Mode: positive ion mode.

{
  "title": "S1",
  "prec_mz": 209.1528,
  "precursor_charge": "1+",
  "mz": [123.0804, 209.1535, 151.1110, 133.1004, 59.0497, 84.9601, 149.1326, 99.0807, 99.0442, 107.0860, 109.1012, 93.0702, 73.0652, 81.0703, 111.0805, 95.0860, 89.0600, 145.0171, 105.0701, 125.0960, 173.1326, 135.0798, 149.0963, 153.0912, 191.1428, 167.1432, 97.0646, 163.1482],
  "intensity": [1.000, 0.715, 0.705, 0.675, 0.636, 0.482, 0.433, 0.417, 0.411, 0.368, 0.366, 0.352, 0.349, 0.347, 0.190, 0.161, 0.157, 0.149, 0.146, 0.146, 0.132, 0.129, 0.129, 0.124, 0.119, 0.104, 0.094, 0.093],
  "annotation": ["C8H11O+ loss of C5H10O", "C13H21O2+ (precursor)", "C10H15O+ loss of C3H6O", "C10H13+ loss of C3H8O2", "C3H7O+", "", "C11H17+ loss of C2H4O2", "C6H11O+", "C5H7O2+", "C8H11+", "C8H13+", "C7H9+", "C4H9O+", "C6H9+", "C7H11O+ loss of C6H10O", "C7H11+", "", "", "C8H9+", "C8H13O+ loss of C5H8O", "C13H17+ loss of 2 H2O", "C9H11O+ loss of C4H10O", "C10H13O+ loss of C3H8O", "C9H13O2+ loss of C4H8", "C13H19O+ loss of H2O", "C11H19O+ loss of C2H2O", "C6H9O+", "C12H19+ loss of CH2O2"]
}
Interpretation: Ion formula C13H21O2+; adduct and structure open. Estimated probability 1.00. Retention 7.5 min.

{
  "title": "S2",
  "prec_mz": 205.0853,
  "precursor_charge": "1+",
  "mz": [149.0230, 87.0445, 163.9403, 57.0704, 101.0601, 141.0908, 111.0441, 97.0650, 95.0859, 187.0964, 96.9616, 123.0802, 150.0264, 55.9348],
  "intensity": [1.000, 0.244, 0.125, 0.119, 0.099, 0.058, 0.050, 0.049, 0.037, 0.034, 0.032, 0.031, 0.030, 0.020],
  "annotation": ["C8H5O3+ loss of C4H8", "C4H7O2+", "", "C4H9+", "C5H9O2+", "", "C6H7O2+ loss of C6H6O", "C6H9O+", "", "", "", "", "", ""]
}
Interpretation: Ion formula C12H13O3+; adduct and structure open. Estimated probability 1.00. Retention 7.6 min.

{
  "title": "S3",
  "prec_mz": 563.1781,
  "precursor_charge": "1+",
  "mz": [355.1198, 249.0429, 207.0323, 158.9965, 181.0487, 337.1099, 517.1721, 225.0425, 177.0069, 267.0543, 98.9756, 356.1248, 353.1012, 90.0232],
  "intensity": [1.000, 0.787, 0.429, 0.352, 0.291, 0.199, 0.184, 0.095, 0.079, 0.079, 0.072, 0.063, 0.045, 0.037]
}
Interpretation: No confident match or formula. Retention 7.8 min.

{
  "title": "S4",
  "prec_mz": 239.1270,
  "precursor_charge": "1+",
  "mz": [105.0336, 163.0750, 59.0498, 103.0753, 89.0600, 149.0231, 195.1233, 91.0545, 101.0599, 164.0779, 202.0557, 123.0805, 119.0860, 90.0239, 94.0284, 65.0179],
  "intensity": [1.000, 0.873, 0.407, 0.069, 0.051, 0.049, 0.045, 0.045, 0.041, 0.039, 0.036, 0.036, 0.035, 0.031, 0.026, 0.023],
  "annotation": ["C7H5O+", "C10H11O2+ loss of C3H8O2", "C3H7O+", "C5H11O2+", "C4H9O2+", "", "", "C7H7+", "C5H9O2+", "", "", "", "", "", "", ""]
}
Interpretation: Ion C13H19O4+, likely [M+H]+ of C13H18O4; structure open. Estimated probability 0.99. Retention 7.6 min.
Possible structures for C13H18O4 [M+H]+ (probability): 2-[2-(2-methoxyethoxy)ethoxy]-1-phenylethanone, COCCOCCOCC(=O)c1ccccc1 (14%); 1-(2-hydroxypropoxy)propan-2-yl benzoate, CC(O)COCC(C)OC(=O)c1ccccc1 (9%); none of these (77%)

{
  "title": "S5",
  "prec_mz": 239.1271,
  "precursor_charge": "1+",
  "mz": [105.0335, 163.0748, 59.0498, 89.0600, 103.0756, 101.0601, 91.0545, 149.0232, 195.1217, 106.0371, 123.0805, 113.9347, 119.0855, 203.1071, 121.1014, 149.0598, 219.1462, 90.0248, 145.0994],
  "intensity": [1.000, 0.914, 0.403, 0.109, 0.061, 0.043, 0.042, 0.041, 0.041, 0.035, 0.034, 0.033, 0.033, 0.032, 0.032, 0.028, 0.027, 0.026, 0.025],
  "annotation": ["C7H5O+", "C10H11O2+ loss of C3H8O2", "C3H7O+", "C4H9O2+", "C5H11O2+", "C5H9O2+", "C7H7+", "", "", "", "", "", "", "", "", "", "", "", ""]
}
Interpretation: Ion C13H19O4+, likely [M+H]+ of C13H18O4; structure open. Estimated probability 0.99. Retention 7.5 min.
Possible structures for C13H18O4 [M+H]+ (probability): 2-[2-(2-methoxyethoxy)ethoxy]-1-phenylethanone, COCCOCCOCC(=O)c1ccccc1 (14%); 1-(2-hydroxypropoxy)propan-2-yl benzoate, CC(O)COCC(C)OC(=O)c1ccccc1 (9%); none of these (77%)

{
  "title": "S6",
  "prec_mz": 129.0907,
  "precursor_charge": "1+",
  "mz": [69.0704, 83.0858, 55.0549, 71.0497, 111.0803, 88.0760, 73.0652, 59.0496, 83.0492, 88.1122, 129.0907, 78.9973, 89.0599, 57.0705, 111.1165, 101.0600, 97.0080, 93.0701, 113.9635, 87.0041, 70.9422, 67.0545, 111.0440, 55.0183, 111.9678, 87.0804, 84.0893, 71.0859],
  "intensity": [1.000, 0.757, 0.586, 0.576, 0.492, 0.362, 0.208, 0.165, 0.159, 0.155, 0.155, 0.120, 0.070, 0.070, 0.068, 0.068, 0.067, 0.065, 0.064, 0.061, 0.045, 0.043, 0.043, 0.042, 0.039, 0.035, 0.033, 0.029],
  "annotation": ["C5H9+ loss of C2H4O2", "C6H11+ loss of CH2O2", "C4H7+ loss of C3H6O2", "C4H7O+ loss of C3H6O", "C7H11O+ loss of H2O", "", "C4H9O+ loss of C3H4O", "C3H7O+ loss of C4H6O", "C5H7O+ loss of C2H6O", "", "C7H13O2+ (precursor)", "", "", "C4H9+ loss of C3H4O2", "", "C5H9O2+ loss of C2H4", "", "C7H9+ loss of 2 H2O", "", "", "", "C5H7+ loss of C2H6O2", "", "C3H3O+ loss of C4H10O", "", "", "", ""]
}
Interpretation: Ion C7H13O2+, likely [M+H]+ of C7H12O2; structure open. Estimated probability 0.91. Retention 7.5 min.

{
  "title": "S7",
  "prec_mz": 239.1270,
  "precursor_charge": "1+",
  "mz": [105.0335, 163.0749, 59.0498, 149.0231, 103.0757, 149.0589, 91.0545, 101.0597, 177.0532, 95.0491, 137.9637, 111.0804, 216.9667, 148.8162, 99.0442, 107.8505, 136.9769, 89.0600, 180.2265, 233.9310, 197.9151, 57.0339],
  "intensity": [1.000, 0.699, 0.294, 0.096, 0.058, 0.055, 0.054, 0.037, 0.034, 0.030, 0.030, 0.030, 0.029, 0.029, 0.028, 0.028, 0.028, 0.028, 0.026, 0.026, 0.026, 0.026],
  "annotation": ["C7H5O+", "C10H11O2+ loss of C3H8O2", "C3H7O+", "", "C5H11O2+", "C9H9O2+ loss of C4H10O2", "C7H7+", "", "", "", "", "", "", "", "", "", "", "", "", "", "", ""]
}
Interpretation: Ion C13H19O4+, likely [M+H]+ of C13H18O4; structure open. Estimated probability 0.97. Retention 7.3 min.
Possible structures for C13H18O4 [M+H]+ (probability): 2-[2-(2-methoxyethoxy)ethoxy]-1-phenylethanone, COCCOCCOCC(=O)c1ccccc1 (14%); 1-(2-hydroxypropoxy)propan-2-yl benzoate, CC(O)COCC(C)OC(=O)c1ccccc1 (9%); none of these (77%)

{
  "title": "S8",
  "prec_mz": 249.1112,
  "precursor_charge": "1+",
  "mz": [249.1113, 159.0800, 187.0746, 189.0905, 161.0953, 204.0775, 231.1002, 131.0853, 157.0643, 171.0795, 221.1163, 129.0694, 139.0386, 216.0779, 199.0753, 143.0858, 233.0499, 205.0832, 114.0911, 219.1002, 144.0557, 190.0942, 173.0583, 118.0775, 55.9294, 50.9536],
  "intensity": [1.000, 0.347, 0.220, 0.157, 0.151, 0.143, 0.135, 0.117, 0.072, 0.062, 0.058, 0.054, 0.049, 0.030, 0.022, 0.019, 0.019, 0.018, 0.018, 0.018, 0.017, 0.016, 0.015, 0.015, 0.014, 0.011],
  "annotation": ["C14H17O4+ (precursor)", "C11H11O+ loss of C3H6O3", "C12H11O2+ loss of C2H6O2", "C12H13O2+ loss of C2H4O2", "C11H13O+ loss of C3H4O3", "C12H12O3+•", "C14H15O3+ loss of H2O", "C10H11+", "C11H9O+ loss of C3H8O3", "C12H11O+ loss of C2H6O3", "", "C10H9+", "", "", "C13H11O2+ loss of CH6O2", "", "", "", "", "C13H15O3+ loss of CH2O", "", "", "", "", "", ""]
}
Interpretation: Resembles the [M+H-H2O]+ spectrum of 1-[3-hydroxy-2-(2-hydroxypropan-2-yl)-2,3-dihydro-1-benzofuran-5-yl]ethanone (CC(=O)c1ccc2c(c1)C(O)C(C(C)(C)O)O2, m/z 219.1016); the precursor differs by +CH2O. That gives C14H17O4+. The link is tentative. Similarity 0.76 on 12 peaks. Retention 7.6 min.

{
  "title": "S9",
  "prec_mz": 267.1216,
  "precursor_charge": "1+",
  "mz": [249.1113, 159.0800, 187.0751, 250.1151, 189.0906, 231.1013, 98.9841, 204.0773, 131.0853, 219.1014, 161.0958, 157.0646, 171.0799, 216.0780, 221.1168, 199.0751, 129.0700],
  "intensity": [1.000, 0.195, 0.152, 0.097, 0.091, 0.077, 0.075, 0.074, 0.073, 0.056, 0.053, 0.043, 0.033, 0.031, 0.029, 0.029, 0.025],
  "annotation": ["C14H17O4+ loss of H2O", "C11H11O+", "C12H11O2+ loss of C2H8O3", "", "C12H13O2+ loss of C2H6O3", "C14H15O3+ loss of 2 H2O", "", "", "C10H11+", "C13H15O3+ loss of CH4O2", "C11H13O+", "C11H9O+", "", "", "", "", ""]
}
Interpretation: Ion C14H19O5+, likely [M+H]+ of C14H18O5; structure open. Estimated probability 0.93. Retention 7.5 min.

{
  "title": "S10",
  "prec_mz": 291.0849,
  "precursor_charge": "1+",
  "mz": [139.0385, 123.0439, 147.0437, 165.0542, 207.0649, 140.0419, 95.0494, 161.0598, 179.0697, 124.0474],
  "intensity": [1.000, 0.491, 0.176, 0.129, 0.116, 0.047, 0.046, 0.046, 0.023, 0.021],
  "annotation": ["C7H7O3+", "C7H7O2+", "C9H7O2+", "C9H9O3+", "C11H11O4+ loss of C4H4O2", "", "C6H7O+", "C10H9O2+", "C10H11O3+", ""]
}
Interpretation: Neutral formula C15H14O6 ([M+H]+); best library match epicatechin, SMILES Oc1cc(O)c2c(c1)OC(c1ccc(O)c(O)c1)C(O)C2. The spectrum does not separate it from 3`,4,4`,5,7-Pentahydroxyflavan (Oc1cc(O)c2c(c1)OC(c1ccc(O)c(O)c1)CC2O). (Flavonoids). Retention 7.5 min.

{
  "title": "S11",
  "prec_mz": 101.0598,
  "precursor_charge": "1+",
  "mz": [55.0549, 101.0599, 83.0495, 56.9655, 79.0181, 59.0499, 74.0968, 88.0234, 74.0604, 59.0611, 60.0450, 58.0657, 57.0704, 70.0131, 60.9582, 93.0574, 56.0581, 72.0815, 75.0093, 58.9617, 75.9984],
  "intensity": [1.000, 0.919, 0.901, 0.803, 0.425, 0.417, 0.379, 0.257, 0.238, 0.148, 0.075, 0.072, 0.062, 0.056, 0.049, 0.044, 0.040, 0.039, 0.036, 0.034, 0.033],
  "annotation": ["C4H7+ loss of CH2O2", "C5H9O2+ (precursor)", "C5H7O+ loss of H2O", "", "", "C3H7O+ loss of C2H2O", "", "", "", "", "", "", "C4H9+ loss of CO2", "", "", "", "", "", "", "", ""]
}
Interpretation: Ion formula C5H9O2+; adduct and structure open. May be an in-source fragment. Estimated probability 0.97. Retention 7.4 min.

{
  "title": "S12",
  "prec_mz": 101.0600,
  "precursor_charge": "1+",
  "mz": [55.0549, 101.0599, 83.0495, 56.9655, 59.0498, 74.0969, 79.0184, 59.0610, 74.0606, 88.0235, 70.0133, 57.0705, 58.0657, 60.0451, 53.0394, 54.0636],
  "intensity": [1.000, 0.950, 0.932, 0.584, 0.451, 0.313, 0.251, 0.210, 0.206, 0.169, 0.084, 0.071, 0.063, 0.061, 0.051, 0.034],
  "annotation": ["C4H7+ loss of CH2O2", "C5H9O2+ (precursor)", "C5H7O+ loss of H2O", "", "C3H7O+ loss of C2H2O", "", "", "", "", "", "", "C4H9+ loss of CO2", "", "", "C4H5+ loss of CH4O2", ""]
}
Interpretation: Ion C5H9O2+, likely [M+H]+ of C5H8O2; structure open. Estimated probability 0.98. Retention 7.6 min.
Possible structures for C5H8O2 [M+H]+ (probability): Acetylacetone, CC(=O)CC(C)=O (35%); 4-Oxopentanal, CC(=O)CCC=O (10%); Glutaraldehyde, O=CCCCC=O (9%); none of these (46%)

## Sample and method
The study covers: Bacteria, Fungi
MS platform: Q Exactive Plus
Study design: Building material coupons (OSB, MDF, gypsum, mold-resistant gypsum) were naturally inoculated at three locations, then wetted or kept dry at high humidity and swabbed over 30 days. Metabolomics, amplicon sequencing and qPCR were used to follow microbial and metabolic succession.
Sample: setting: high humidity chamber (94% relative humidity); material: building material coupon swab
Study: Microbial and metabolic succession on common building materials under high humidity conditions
